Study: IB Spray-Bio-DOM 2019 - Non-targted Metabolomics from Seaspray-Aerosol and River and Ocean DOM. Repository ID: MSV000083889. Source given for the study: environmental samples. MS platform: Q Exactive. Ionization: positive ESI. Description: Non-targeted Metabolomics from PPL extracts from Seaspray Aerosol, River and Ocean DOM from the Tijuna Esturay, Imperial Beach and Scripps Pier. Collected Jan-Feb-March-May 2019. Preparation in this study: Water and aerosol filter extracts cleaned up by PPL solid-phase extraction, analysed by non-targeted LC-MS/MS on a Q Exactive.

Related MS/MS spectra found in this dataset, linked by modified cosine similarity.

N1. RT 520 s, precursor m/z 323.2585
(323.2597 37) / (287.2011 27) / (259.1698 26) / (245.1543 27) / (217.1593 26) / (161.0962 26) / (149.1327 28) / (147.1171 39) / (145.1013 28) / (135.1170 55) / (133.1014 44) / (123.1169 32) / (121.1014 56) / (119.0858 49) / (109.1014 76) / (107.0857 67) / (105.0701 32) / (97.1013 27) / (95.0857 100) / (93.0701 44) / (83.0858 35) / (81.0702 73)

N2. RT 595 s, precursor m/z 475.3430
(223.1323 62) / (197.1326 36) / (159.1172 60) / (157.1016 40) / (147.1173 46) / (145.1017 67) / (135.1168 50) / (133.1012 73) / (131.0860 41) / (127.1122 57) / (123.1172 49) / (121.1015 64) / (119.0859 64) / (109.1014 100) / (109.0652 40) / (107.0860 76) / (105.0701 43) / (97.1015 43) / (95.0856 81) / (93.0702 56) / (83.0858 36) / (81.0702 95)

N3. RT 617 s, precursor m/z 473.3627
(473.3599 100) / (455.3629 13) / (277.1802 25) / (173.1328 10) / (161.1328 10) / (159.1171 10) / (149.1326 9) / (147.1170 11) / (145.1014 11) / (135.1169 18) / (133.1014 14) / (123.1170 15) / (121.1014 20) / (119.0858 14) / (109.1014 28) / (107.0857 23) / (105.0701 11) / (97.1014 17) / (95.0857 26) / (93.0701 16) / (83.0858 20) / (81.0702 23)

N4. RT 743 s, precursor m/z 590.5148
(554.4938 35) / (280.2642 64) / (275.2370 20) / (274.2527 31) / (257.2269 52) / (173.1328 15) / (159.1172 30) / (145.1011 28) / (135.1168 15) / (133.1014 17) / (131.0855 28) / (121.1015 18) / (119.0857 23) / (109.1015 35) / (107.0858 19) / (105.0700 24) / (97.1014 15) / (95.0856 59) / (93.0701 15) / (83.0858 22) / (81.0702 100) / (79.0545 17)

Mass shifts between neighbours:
N2 vs N3: delta m/z 1.9804, +O -CH2
N3 vs N1: delta m/z 150.1041, +C10H14O
N4 vs N3: delta m/z 117.1521, +C7H19N

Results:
N3: Assigned ions: 135.1169 C10H15+, 109.1014 C8H13+, 107.0857 C8H11+, 95.0857 C7H11+, 83.0858 C6H11+, 81.0702 C6H9+. [M+H]+ of C30H48O4; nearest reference C(=CC(O)C(C)C1CCC2(C)C3C(=O)C=C4C(CCC(O)C4(C)C)C3(C)CCC12C)C(C)(C)O, or a close isomer.
N2: Ion formula probably C29H47O5+.
N1: Ion C20H35O3+, likely [M+H]+ of C20H34O3; structure open.
N4: The ion is C37H68NO4+.
